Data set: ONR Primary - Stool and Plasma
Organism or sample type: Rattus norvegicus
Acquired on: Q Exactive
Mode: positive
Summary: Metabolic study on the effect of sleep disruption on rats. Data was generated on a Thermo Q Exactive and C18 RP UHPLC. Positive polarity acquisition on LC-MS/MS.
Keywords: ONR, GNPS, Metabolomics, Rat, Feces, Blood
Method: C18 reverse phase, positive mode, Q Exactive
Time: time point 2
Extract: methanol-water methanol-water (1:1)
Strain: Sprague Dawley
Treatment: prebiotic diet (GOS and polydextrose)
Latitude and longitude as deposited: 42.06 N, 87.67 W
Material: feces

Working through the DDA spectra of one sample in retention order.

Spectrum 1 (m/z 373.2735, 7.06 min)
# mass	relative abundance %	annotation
81.070	12	C6H9+
95.086	14	C7H11+
109.101	9	C8H13+
121.065	9	C8H9O+
135.117	9	C10H15+
137.060	60	C8H9O2+
147.080	12	C10H11O+
149.096	16	C10H13O+
151.075	10	C9H11O2+
161.096	23	C11H13O+
163.075	57	C10H11O2+
175.112	23	C12H15O+
177.091	100	C11H13O2+
189.127	10	C13H17O+
191.106	52	C12H15O2+
327.268	13	C23H35O+ loss of CH2O2
355.263	14	C24H35O2+ loss of H2O
373.273	25	C24H37O3+ precursor
Call: Ion formula C24H37O3+; adduct and structure open.

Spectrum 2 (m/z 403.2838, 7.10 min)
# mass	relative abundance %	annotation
51.016	4
53.914	4
57.014	4
85.954	5
95.086	7	C7H11+
109.868	5
151.075	100	C9H11O2+
177.091	25	C11H13O2+
191.106	58	C12H15O2+
205.122	30	C13H17O2+
385.273	7	C25H37O3+ loss of H2O
Call: Ion formula C25H39O4+; adduct and structure open.

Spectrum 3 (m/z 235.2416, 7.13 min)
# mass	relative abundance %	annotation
55.055	7	C4H7+
57.070	8	C4H9+
67.055	60	C5H7+
69.070	14	C5H9+
81.070	89	C6H9+
83.086	11	C6H11+
95.086	100	C7H11+
97.102	10	C7H13+
97.879	5
109.101	83	C8H13+
123.117	52	C9H15+
134.902	5
137.132	11	C10H17+ loss of C7H14
185.223	5
235.241	31	C17H31+ precursor
Call: Ion formula C17H31+; adduct and structure open.
Possible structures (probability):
- heptadeca-8,10-dien-7-ol, CCCCCCC=CC=CC(O)CCCCCC as [M+H-H2O]+ (12%)
- heptadeca-9,11-dien-8-ol, CCCCCC=CC=CC(O)CCCCCCC as [M+H-H2O]+ (12%)
- heptadeca-7,9-dien-6-ol, CCCCCCCC=CC=CC(O)CCCCC as [M+H-H2O]+ (12%)
- 3Z,6Z,9Z-Heptadecatriene, CCC=CCC=CCC=CCCCCCCC as [M+H]+ (8%)
- other (56%)

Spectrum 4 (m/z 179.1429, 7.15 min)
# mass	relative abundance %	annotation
55.055	9	C4H7+
56.965	10
58.066	10
67.055	60	C5H7+
81.070	80	C6H9+ loss of C6H10O
91.055	15	C7H7+ loss of C5H12O
93.070	15	C7H9+ loss of C5H10O
95.086	62	C7H11+ loss of C5H8O
105.070	13	C8H9+ loss of C4H10O
107.086	9	C8H11+ loss of C4H8O
109.102	25	C8H13+ loss of C4H6O
119.049	19
119.086	24	C9H11+ loss of C3H8O
133.101	23	C10H13+ loss of C2H6O
135.117	20	C10H15+ loss of C2H4O
155.975	18
161.132	56	C12H17+ loss of H2O
179.143	100	C12H19O+ precursor
Call: Ion formula C12H19O+; adduct and structure open.

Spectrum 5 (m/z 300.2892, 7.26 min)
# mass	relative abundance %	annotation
57.071	7	C4H9+
62.061	100	C2H8NO+
71.086	5	C5H11+
95.086	8	C7H11+
109.101	9	C8H13+
123.117	4	C9H15+
131.086	4
133.101	5	C10H13+
145.101	10
147.117	8	C11H15+
159.117	7
173.133	6
185.133	4
199.149	5
255.210	15
282.278	5
283.263	10	C18H35O2+ loss of NH3
300.289	13	C18H38NO2+ precursor
Call: Level 3: NAE 16:0 | C18H37NO2 | [M+H]+. The spectrum gives chain length, not branching or attachment site.

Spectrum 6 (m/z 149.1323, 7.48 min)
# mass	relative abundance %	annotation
55.055	6	C4H7+ loss of C7H10
65.039	5	C5H5+ loss of C6H12
67.055	9	C5H7+ loss of C6H10
67.935	15
69.071	6	C5H9+ loss of C6H8
79.055	17	C6H7+ loss of C5H10
81.070	24	C6H9+ loss of C5H8
91.055	10	C7H7+ loss of C4H10
93.070	100	C7H9+ loss of C4H8
105.034	8
105.070	8	C8H9+ loss of C3H8
107.086	68	C8H11+ loss of C3H6
121.028	39
121.101	34	C9H13+ loss of C2H4
126.972	14
144.983	10
146.974	7
149.132	80	C11H17+ precursor
Call: Ion formula C11H17+; adduct and structure open.

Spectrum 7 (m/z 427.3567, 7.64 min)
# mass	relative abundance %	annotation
55.974	6
57.071	7	C4H9+
69.071	7	C5H9+
83.101	6
89.018	6
95.086	10	C7H11+
123.116	8	C9H15+
151.075	22	C9H11O2+
165.091	100	C10H13O2+
175.075	6	C11H11O2+
177.091	7	C11H13O2+
205.122	8	C13H17O2+
264.923	8
417.010	7
427.354	19	C29H47O2+ precursor
Call: Ion formula C29H47O2+; adduct and structure open.
Possible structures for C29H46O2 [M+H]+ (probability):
- CC(C)=CCCC(C)=CCCC(C)CCCC1(C)CCc2c(C)c(O)c(C)c(C)c2O1 (30%)
- CC(C)=CCCC(C)=CCCC(C)=CCCC(C)CCc1c(C)c(O)c(C)c(C)c1O (5%)
- other (65%)

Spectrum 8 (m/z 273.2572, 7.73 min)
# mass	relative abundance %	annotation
69.071	19	C5H9+
81.070	15	C6H9+
95.086	30	C7H11+
97.101	18	C7H13+
107.086	18	C8H11+
109.101	24	C8H13+
121.101	23	C9H13+
123.117	24	C9H15+
135.117	27	C10H15+
137.132	16	C10H17+
147.117	15	C11H15+
149.133	23	C11H17+
163.148	24	C12H19+
175.148	15	C13H19+ loss of C7H14
177.164	35	C13H21+ loss of C7H12
189.163	35	C14H21+ loss of C6H12
203.179	22	C15H23+ loss of C5H10
273.257	100	C20H33+ precursor
Call: Ion formula C20H33+; adduct and structure open.
